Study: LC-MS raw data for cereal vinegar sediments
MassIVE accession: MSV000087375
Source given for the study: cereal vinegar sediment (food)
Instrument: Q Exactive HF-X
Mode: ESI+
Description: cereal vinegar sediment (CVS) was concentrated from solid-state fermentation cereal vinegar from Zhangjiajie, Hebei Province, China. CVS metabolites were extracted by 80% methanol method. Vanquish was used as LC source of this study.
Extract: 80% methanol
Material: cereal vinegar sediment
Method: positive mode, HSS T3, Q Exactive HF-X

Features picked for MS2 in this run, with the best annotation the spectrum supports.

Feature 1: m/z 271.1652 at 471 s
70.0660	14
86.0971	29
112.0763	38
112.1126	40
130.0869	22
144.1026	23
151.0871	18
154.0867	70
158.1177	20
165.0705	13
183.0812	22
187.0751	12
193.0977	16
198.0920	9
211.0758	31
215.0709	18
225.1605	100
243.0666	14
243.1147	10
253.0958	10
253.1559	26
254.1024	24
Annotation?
C13H23N2O4+; most likely C13H22N2O4 as [M+H]+. No structure assigned. Class: Carboxylic acids and derivatives. (p = 0.80).
Fragment ions: 253.1559 C13H21N2O3+ (loss of H2O); 225.1605 C12H21N2O2+ (loss of CH2O2); 193.0977 C10H13N2O2+ (loss of C3H10O2); 158.1177 C8H16NO2+ (loss of C5H7NO2); 154.0867 C8H12NO2+ (loss of C5H11NO2); 151.0871 C8H11N2O+ (loss of C5H12O3); 144.1026 C7H14NO2+ (loss of C6H9NO2); 130.0869 C6H12NO2+ (loss of C7H11NO2); 112.1126 C7H14N+ (loss of C6H9NO4); 112.0763 C6H10NO+ (loss of C7H13NO3); 86.0971 C5H12N+ (loss of C8H11NO4); 70.0660 C4H8N+

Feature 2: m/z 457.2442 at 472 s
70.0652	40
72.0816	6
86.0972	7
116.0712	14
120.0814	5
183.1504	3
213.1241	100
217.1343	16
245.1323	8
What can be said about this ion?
The ion is C24H33N4O5+. (p = 1.00).
Fragment ions: 217.1343 C13H17N2O+; 213.1241 C10H17N2O3+; 120.0814 C8H10N+; 116.0712 C5H10NO2+; 86.0972 C5H12N+; 72.0816 C4H10N+; 70.0652 C4H8N+

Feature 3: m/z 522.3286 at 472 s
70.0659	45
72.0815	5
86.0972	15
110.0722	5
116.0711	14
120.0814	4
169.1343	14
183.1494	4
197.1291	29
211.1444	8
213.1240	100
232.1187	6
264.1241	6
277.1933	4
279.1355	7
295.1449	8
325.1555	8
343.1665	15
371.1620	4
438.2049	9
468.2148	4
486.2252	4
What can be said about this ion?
C26H44N5O6+; most likely C26H43N5O6 as [M+H]+. No structure assigned. Class: Polypeptides. (p = 0.99).
Fragment ions: 279.1355 C14H19N2O4+; 264.1241 C14H18NO4+; 232.1187 C10H18NO5+; 213.1240 C10H17N2O3+; 211.1444 C11H19N2O2+; 197.1291 C10H17N2O2+; 183.1494 C10H19N2O+; 169.1343 C9H17N2O+; 116.0711 C5H10NO2+; 110.0722 C5H8N3+; 86.0972 C5H12N+; 72.0815 C4H10N+; 70.0659 C4H8N+

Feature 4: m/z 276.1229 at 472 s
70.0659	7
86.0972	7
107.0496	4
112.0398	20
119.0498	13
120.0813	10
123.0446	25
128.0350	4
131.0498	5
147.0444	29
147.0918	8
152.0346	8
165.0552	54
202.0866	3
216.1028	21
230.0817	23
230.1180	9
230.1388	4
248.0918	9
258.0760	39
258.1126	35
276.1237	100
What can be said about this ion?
The ion is C15H18NO4+. (p = 1.00).
Fragment ions: 276.1237 C15H18NO4+ (precursor); 230.1180 C14H16NO2+ (loss of CH2O2); 230.0817 C13H12NO3+ (loss of C2H6O); 216.1028 C13H14NO2+ (loss of C2H4O2); 202.0866 C12H12NO2+ (loss of C3H6O2); 165.0552 C9H9O3+ (loss of C6H9NO); 152.0346 C7H6NO3+ (loss of C8H12O); 147.0444 C9H7O2+ (loss of C6H11NO2); 131.0498 C9H7O+ (loss of C6H11NO3); 128.0350 C5H6NO3+ (loss of C10H12O); 123.0446 C7H7O2+ (loss of C8H11NO2); 120.0813 C8H10N+ (loss of C7H8O4); 119.0498 C8H7O+ (loss of C7H11NO3); 112.0398 C5H6NO2+ (loss of C10H12O2); 107.0496 C7H7O+ (loss of C8H11NO3); 86.0972 C5H12N+ (loss of C10H6O4); 70.0659 C4H8N+
Possible structures for C15H17NO4 [M+H]+ (probability): 2-(hex-5-ynoylamino)-3-(4-hydroxyphenyl)propanoic acid, C#CCCCC(=O)NC(Cc1ccc(O)cc1)C(=O)O: 15%; something else: 85%

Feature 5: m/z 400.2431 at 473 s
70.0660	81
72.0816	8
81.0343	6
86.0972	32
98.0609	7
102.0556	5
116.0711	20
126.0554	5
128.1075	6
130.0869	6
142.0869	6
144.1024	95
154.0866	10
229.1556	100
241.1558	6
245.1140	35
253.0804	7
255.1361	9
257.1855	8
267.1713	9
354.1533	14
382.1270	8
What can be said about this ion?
C19H34N3O6+; most likely C19H33N3O6 as [M+H]+. No structure assigned. (p = 0.99).
Fragment ions: 267.1713 C14H23N2O3+ (loss of C5H11NO3); 255.1361 C12H19N2O4+ (loss of C7H15NO2); 245.1140 C10H17N2O5+ (loss of C9H17NO); 241.1558 C12H21N2O3+ (loss of C7H13NO3); 229.1556 C11H21N2O3+ (loss of C8H13NO3); 154.0866 C8H12NO2+; 144.1024 C7H14NO2+; 142.0869 C7H12NO2+; 130.0869 C6H12NO2+; 128.1075 C7H14NO+; 126.0554 C6H8NO2+; 116.0711 C5H10NO2+; 102.0556 C4H8NO2+; 98.0609 C5H8NO+; 86.0972 C5H12N+; 81.0343 C5H5O+; 72.0816 C4H10N+; 70.0660 C4H8N+

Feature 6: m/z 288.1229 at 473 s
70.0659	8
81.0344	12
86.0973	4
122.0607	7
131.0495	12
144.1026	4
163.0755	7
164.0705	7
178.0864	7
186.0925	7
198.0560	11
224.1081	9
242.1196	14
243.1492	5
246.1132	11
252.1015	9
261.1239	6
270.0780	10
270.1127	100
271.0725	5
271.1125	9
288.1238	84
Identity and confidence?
The ion is C16H18NO4+. (p = 1.00).
Fragment ions: 288.1238 C16H18NO4+ (precursor); 270.1127 C16H16NO3+ (loss of H2O); 246.1132 C14H16NO3+ (loss of C2H2O); 242.1196 C15H16NO2+ (loss of CH2O2); 224.1081 C15H14NO+ (loss of CH2O2 + H2O); 198.0560 C12H8NO2+ (loss of C4H10O2); 186.0925 C12H12NO+ (loss of C4H6O3); 178.0864 C10H12NO2+ (loss of C6H6O2); 164.0705 C9H10NO2+ (loss of C7H8O2); 163.0755 C10H11O2+ (loss of C6H7NO2); 131.0495 C9H7O+ (loss of C7H11NO3); 122.0607 C7H8NO+ (loss of C9H10O3); 86.0973 C5H12N+; 81.0344 C5H5O+; 70.0659 C4H8N+

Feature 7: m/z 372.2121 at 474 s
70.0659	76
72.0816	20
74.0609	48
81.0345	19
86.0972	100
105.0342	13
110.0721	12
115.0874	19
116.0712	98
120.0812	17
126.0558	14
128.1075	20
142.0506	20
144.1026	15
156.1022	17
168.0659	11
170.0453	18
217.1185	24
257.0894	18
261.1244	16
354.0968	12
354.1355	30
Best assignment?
C17H30N3O6+; most likely C17H29N3O6 as [M+H]+. No structure assigned. Class: Carboxylic acids and derivatives. (p = 0.98).
Fragment ions: 261.1244 C14H17N2O3+ (loss of C3H13NO3); 217.1185 C9H17N2O4+ (loss of C8H13NO2); 170.0453 C7H8NO4+; 168.0659 C8H10NO3+; 156.1022 C8H14NO2+; 144.1026 C7H14NO2+; 142.0506 C6H8NO3+; 128.1075 C7H14NO+; 126.0558 C6H8NO2+; 120.0812 C8H10N+; 116.0712 C5H10NO2+; 115.0874 C5H11N2O+; 110.0721 C5H8N3+; 105.0342 C7H5O+; 86.0972 C5H12N+; 81.0345 C5H5O+; 74.0609 C3H8NO+; 72.0816 C4H10N+; 70.0659 C4H8N+

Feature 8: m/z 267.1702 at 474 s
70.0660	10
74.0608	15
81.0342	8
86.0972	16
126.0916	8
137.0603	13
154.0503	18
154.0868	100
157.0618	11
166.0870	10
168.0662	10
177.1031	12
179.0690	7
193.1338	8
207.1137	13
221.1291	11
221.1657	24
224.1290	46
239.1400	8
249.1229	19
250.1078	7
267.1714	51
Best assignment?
The ion is C14H23N2O3+. (p = 1.00).
Fragment ions: 267.1714 C14H23N2O3+ (precursor); 239.1400 C12H19N2O3+ (loss of C2H4); 224.1290 C12H18NO3+ (loss of C2H5N); 221.1657 C13H21N2O+ (loss of CH2O2); 221.1291 C12H17N2O2+ (loss of C2H6O); 207.1137 C11H15N2O2+ (loss of C3H8O); 193.1338 C11H17N2O+ (loss of C3H6O2); 177.1031 C10H13N2O+ (loss of C4H10O2); 168.0662 C8H10NO3+ (loss of C6H13N); 166.0870 C9H12NO2+ (loss of C5H11NO); 157.0618 C6H9N2O3+ (loss of C8H14); 154.0868 C8H12NO2+ (loss of C6H11NO); 154.0503 C7H8NO3+ (loss of C7H15N); 137.0603 C8H9O2+ (loss of C6H14N2O); 126.0916 C7H12NO+ (loss of C7H11NO2); 86.0972 C5H12N+ (loss of C9H11NO3); 81.0342 C5H5O+ (loss of C9H18N2O2); 74.0608 C3H8NO+ (loss of C11H15NO2); 70.0660 C4H8N+ (loss of C10H15NO3)

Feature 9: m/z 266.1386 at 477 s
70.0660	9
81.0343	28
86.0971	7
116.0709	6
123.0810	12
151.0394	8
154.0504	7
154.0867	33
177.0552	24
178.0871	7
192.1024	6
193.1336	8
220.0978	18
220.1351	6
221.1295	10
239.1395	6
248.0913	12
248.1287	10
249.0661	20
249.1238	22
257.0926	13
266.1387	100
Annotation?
The ion is C14H20NO4+. (p = 0.99).
Fragment ions: 266.1387 C14H20NO4+ (precursor); 248.1287 C14H18NO3+ (loss of H2O); 220.1351 C13H18NO2+ (loss of CH2O2); 220.0978 C12H14NO3+ (loss of C2H6O); 192.1024 C11H14NO2+ (loss of C3H6O2); 178.0871 C10H12NO2+ (loss of C4H8O2); 177.0552 C10H9O3+ (loss of C4H11NO); 154.0867 C8H12NO2+ (loss of C6H8O2); 154.0504 C7H8NO3+ (loss of C7H12O); 151.0394 C8H7O3+ (loss of C6H13NO); 123.0810 C8H11O+ (loss of C6H9NO3); 116.0709 C5H10NO2+ (loss of C9H10O2); 86.0971 C5H12N+ (loss of C9H8O4); 81.0343 C5H5O+ (loss of C9H15NO3); 70.0660 C4H8N+ (loss of C10H12O4)

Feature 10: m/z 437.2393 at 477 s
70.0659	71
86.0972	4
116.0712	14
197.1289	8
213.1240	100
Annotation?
C21H33N4O6+; most likely C21H32N4O6 as [M+H]+. No structure assigned. Class: Polypeptides. (p = 0.98).
Fragment ions: 213.1240 C10H17N2O3+; 197.1289 C10H17N2O2+; 116.0712 C5H10NO2+; 86.0972 C5H12N+; 70.0659 C4H8N+
Possible structures for C21H32N4O6 [M+H]+ (probability): CCC(C)C(NC(=O)C1CCC(=O)N1)C(=O)N1CCCC1C(=O)N1CCCC1C(=O)O (in silico): 7%; CC(C)CC(NC(=O)C1CCC(=O)N1)C(=O)N1CCCC1C(=O)N1CCCC1C(=O)O (in silico): 4%; something else: 89%

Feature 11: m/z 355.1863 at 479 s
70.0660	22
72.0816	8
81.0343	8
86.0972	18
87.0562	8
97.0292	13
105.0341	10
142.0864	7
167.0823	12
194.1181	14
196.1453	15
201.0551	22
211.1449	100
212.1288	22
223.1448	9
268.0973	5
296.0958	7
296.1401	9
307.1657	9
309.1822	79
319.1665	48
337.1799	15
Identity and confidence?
C17H27N2O6+; most likely C17H26N2O6 as [M+H]+. No structure assigned. (p = 0.87).
Fragment ions: 319.1665 C17H23N2O4+ (loss of 2 H2O); 309.1822 C16H25N2O4+ (loss of CH2O2); 307.1657 C16H23N2O4+ (loss of CH4O2); 223.1448 C12H19N2O2+ (loss of C5H8O4); 212.1288 C11H18NO3+ (loss of C6H9NO3); 211.1449 C11H19N2O2+ (loss of C6H8O4); 194.1181 C11H16NO2+ (loss of C6H11NO4); 167.0823 C8H11N2O2+ (loss of C9H16O4); 142.0864 C7H12NO2+; 105.0341 C7H5O+; 97.0292 C5H5O2+; 87.0562 C3H7N2O+; 86.0972 C5H12N+; 81.0343 C5H5O+; 72.0816 C4H10N+; 70.0660 C4H8N+

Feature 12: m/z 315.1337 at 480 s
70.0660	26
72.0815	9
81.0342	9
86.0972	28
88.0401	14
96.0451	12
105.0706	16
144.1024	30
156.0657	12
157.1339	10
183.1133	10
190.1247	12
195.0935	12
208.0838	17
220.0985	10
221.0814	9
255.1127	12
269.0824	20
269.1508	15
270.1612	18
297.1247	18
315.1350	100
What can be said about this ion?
Tentative composition C17H19N2O4+. (p = 0.72).
Fragment ions: 315.1350 C17H19N2O4+ (precursor); 297.1247 C17H17N2O3+ (loss of H2O); 269.0824 C16H13O4+ (loss of CH6N2); 221.0814 C12H13O4+ (loss of C5H6N2); 220.0985 C12H14NO3+ (loss of C5H5NO); 195.0935 C13H11N2+ (loss of C4H8O4); 183.1133 C9H15N2O2+ (loss of C8H4O2); 156.0657 C7H10NO3+ (loss of C10H9NO); 144.1024 C7H14NO2+ (loss of C10H5NO2); 105.0706 C8H9+; 96.0451 C5H6NO+; 88.0401 C3H6NO2+; 86.0972 C5H12N+; 81.0342 C5H5O+; 72.0815 C4H10N+; 70.0660 C4H8N+

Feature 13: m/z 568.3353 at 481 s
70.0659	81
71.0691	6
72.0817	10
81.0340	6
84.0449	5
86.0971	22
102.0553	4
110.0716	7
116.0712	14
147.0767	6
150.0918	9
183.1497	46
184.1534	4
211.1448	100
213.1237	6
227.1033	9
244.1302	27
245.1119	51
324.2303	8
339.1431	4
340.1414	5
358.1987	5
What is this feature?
C27H46N5O8+; most likely C27H45N5O8 as [M+H]+. No structure assigned. (p = 0.97).
Fragment ions: 358.1987 C16H28N3O6+; 340.1414 C16H22NO7+; 324.2303 C17H30N3O3+; 244.1302 C10H18N3O4+; 227.1033 C10H15N2O4+; 213.1237 C10H17N2O3+; 211.1448 C11H19N2O2+; 183.1497 C10H19N2O+; 150.0918 C9H12NO+; 147.0767 C5H11N2O3+; 116.0712 C5H10NO2+; 110.0716 C5H8N3+; 102.0553 C4H8NO2+; 86.0971 C5H12N+; 84.0449 C4H6NO+; 81.0340 C5H5O+; 72.0817 C4H10N+; 70.0659 C4H8N+

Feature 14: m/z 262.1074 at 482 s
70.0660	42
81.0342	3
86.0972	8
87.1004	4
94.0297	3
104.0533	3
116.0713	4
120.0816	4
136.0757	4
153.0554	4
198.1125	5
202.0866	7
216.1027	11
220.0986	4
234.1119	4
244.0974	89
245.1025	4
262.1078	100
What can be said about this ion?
The ion is C14H16NO4+. (p = 1.00).
Fragment ions: 262.1078 C14H16NO4+ (precursor); 244.0974 C14H14NO3+ (loss of H2O); 220.0986 C12H14NO3+ (loss of C2H2O); 216.1027 C13H14NO2+ (loss of CH2O2); 202.0866 C12H12NO2+ (loss of C2H4O2); 153.0554 C8H9O3+ (loss of C6H7NO); 136.0757 C8H10NO+ (loss of C6H6O3); 120.0816 C8H10N+ (loss of C6H6O4); 70.0660 C4H8N+ (loss of C10H8O4)

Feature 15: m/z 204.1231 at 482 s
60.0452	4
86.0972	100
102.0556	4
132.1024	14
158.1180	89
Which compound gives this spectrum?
The ion is C9H18NO4+. Class: Carboxylic acids and derivatives. (p = 1.00).
Fragment ions: 158.1180 C8H16NO2+ (loss of CH2O2); 132.1024 C6H14NO2+ (loss of C3H4O2); 102.0556 C4H8NO2+ (loss of C5H10O2); 86.0972 C5H12N+ (loss of C4H6O4)

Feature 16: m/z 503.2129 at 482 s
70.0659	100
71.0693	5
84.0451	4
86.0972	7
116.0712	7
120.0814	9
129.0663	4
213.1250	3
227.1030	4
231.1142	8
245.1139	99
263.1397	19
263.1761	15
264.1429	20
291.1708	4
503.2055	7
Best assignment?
C24H31N4O8+; most likely C24H30N4O8 as [M+H]+. No structure assigned. (p = 1.00).
Fragment ions: 263.1761 C15H23N2O2+; 263.1397 C14H19N2O3+; 245.1139 C10H17N2O5+; 231.1142 C13H15N2O2+; 120.0814 C8H10N+; 116.0712 C5H10NO2+; 86.0972 C5H12N+; 70.0659 C4H8N+

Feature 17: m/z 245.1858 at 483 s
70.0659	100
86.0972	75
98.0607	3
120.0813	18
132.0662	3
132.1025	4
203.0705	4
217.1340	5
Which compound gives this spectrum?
C12H25N2O3+; most likely C12H24N2O3 as [M+H]+. No structure assigned. Class: Carboxylic acids and derivatives. (p = 0.96).
Fragment ions: 132.1025 C6H14NO2+ (loss of C6H11NO); 120.0813 C8H10N+ (loss of C4H15NO3); 86.0972 C5H12N+ (loss of C7H13NO3); 70.0659 C4H8N+ (loss of C8H17NO3)
Possible structures for C12H24N2O3 [M+H]+ (probability): Isoleucylisoleucine, CCC(C)C(N)C(=O)NC(C(=O)O)C(C)CC: 8%; H-Leu-Ile-OH, CCC(C)C(NC(=O)C(N)CC(C)C)C(=O)O: 6%; Leucylleucine, CC(C)CC(N)C(=O)NC(CC(C)C)C(=O)O: 5%; H-Ile-Leu-OH, CCC(C)C(N)C(=O)NC(CC(C)C)C(=O)O: 4%; something else: 77%

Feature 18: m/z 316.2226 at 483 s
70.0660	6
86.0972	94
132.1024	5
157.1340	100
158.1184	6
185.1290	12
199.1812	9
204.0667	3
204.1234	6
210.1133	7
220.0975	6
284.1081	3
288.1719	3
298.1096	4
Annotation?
C15H30N3O4+; most likely C15H29N3O4 as [M+H]+. No structure assigned. (p = 0.96).
Fragment ions: 204.1234 C9H18NO4+ (loss of C6H12N2); 199.1812 C11H23N2O+ (loss of C4H7NO3); 185.1290 C9H17N2O2+ (loss of C6H13NO2); 158.1184 C8H16NO2+ (loss of C7H14N2O2); 157.1340 C8H17N2O+ (loss of C7H13NO3); 132.1024 C6H14NO2+ (loss of C9H16N2O2); 86.0972 C5H12N+; 70.0660 C4H8N+
Possible structures for C15H29N3O4 [M+H]+ (probability): Ala-Ile-Ile, CCC(C)C(NC(=O)C(NC(=O)C(C)N)C(C)CC)C(=O)O: 8%; Ala-Ile-Leu, CCC(C)C(NC(=O)C(C)N)C(=O)NC(CC(C)C)C(=O)O: 6%; Ala-Leu-Ile, CCC(C)C(NC(=O)C(CC(C)C)NC(=O)C(C)N)C(=O)O: 5%; Ala-Leu-Leu, CC(C)CC(NC(=O)C(CC(C)C)NC(=O)C(C)N)C(=O)O: 3%; something else: 78%

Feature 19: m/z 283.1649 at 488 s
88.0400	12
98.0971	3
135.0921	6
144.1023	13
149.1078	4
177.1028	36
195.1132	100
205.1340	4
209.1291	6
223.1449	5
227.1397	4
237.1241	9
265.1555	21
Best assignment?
C14H23N2O4+; most likely C14H22N2O4 as [M+H]+. No structure assigned. (p = 0.86).
Fragment ions: 265.1555 C14H21N2O3+ (loss of H2O); 237.1241 C12H17N2O3+ (loss of C2H6O); 223.1449 C12H19N2O2+ (loss of C2H4O2); 209.1291 C11H17N2O2+ (loss of C3H6O2); 195.1132 C10H15N2O2+ (loss of C4H8O2); 177.1028 C10H13N2O+ (loss of C4H10O3); 149.1078 C9H13N2+ (loss of C5H10O4); 144.1023 C7H14NO2+ (loss of C7H9NO2); 135.0921 C8H11N2+ (loss of C6H12O4); 88.0400 C3H6NO2+ (loss of C11H17NO2)

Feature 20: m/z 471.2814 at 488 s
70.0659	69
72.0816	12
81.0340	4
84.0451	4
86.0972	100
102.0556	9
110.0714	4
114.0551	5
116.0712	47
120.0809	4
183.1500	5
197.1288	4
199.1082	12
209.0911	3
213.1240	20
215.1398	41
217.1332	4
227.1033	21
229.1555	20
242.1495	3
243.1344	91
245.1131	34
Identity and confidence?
C22H39N4O7+; most likely C22H38N4O7 as [M+H]+. No structure assigned. (p = 0.97).
Fragment ions: 243.1344 C11H19N2O4+; 229.1555 C11H21N2O3+; 227.1033 C10H15N2O4+; 215.1398 C10H19N2O3+; 213.1240 C10H17N2O3+; 199.1082 C9H15N2O3+; 183.1500 C10H19N2O+; 120.0809 C8H10N+; 116.0712 C5H10NO2+; 114.0551 C5H8NO2+; 110.0714 C5H8N3+; 102.0556 C4H8NO2+; 86.0972 C5H12N+; 72.0816 C4H10N+; 70.0659 C4H8N+

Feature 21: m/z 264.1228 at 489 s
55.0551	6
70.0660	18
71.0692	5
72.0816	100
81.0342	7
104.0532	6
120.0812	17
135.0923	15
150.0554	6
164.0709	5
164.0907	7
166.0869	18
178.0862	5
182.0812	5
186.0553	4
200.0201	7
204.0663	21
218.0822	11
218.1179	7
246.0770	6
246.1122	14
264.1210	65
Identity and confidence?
Not annotated.

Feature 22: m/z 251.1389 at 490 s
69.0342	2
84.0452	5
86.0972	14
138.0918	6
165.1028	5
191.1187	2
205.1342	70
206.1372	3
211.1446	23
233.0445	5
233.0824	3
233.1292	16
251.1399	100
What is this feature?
The ion is C13H19N2O3+. (p = 1.00).
Fragment ions: 251.1399 C13H19N2O3+ (precursor); 233.1292 C13H17N2O2+ (loss of H2O); 205.1342 C12H17N2O+ (loss of CH2O2); 165.1028 C9H13N2O+ (loss of C4H6O2); 138.0918 C8H12NO+ (loss of C5H7NO2); 86.0972 C5H12N+ (loss of C8H7NO3); 84.0452 C4H6NO+ (loss of C9H13NO2)

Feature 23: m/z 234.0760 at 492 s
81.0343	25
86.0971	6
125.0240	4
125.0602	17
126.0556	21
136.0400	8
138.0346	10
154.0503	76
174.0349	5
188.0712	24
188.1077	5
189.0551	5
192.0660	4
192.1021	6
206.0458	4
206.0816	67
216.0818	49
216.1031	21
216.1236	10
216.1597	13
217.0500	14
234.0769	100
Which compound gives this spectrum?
C12H12NO4+; most likely C12H11NO4 as [M+H]+. No structure assigned. (p = 0.97).
Fragment ions: 234.0769 C12H12NO4+ (precursor); 217.0500 C12H9O4+ (loss of NH3); 206.0816 C11H12NO3+ (loss of CO); 206.0458 C10H8NO4+ (loss of C2H4); 192.0660 C10H10NO3+ (loss of C2H2O); 189.0551 C11H9O3+ (loss of CH3NO); 188.0712 C11H10NO2+ (loss of CH2O2); 154.0503 C7H8NO3+ (loss of C5H4O); 136.0400 C7H6NO2+ (loss of C5H6O2); 126.0556 C6H8NO2+ (loss of C6H4O2); 125.0602 C7H9O2+ (loss of C5H3NO2); 125.0240 C6H5O3+ (loss of C6H7NO); 81.0343 C5H5O+ (loss of C7H7NO3)

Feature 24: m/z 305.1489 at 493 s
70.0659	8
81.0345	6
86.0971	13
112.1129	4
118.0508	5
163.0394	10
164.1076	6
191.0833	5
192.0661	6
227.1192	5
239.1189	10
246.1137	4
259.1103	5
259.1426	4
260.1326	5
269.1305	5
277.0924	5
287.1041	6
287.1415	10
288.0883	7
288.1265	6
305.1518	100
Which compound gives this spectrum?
The ion is C16H21N2O4+. (p = 0.97).
Fragment ions: 305.1518 C16H21N2O4+ (precursor); 269.1305 C16H17N2O2+ (loss of 2 H2O); 246.1137 C14H16NO3+ (loss of C2H5NO); 239.1189 C15H15N2O+ (loss of CH6O3); 227.1192 C14H15N2O+ (loss of C2H6O3); 192.0661 C10H10NO3+ (loss of C6H11NO); 191.0833 C10H11N2O2+ (loss of C6H10O2); 164.1076 C10H14NO+ (loss of C6H7NO3); 163.0394 C9H7O3+ (loss of C7H14N2O); 118.0508 C4H8NO3+ (loss of C12H13NO); 112.1129 C7H14N+ (loss of C9H7NO4); 86.0971 C5H12N+; 81.0345 C5H5O+; 70.0659 C4H8N+

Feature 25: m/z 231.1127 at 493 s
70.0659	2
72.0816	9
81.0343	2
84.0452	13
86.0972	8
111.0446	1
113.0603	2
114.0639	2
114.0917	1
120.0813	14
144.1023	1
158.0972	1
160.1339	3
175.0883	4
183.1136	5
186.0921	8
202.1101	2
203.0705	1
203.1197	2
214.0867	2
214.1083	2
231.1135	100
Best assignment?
The ion is C13H15N2O2+. (p = 0.96).
Fragment ions: 231.1135 C13H15N2O2+ (precursor); 214.0867 C13H12NO2+ (loss of NH3); 203.1197 C12H15N2O+ (loss of CO); 202.1101 C12H14N2O+•; 186.0921 C12H12NO+ (loss of CH3NO); 175.0883 C10H11N2O+ (loss of C3H4O); 158.0972 C11H12N+ (loss of C2H3NO2); 120.0813 C8H10N+ (loss of C5H5NO2); 113.0603 C6H9O2+ (loss of C7H6N2); 111.0446 C6H7O2+ (loss of C7H8N2); 84.0452 C4H6NO+ (loss of C9H9NO); 81.0343 C5H5O+ (loss of C8H10N2O); 72.0816 C4H10N+ (loss of C9H5NO2); 70.0659 C4H8N+ (loss of C9H7NO2)
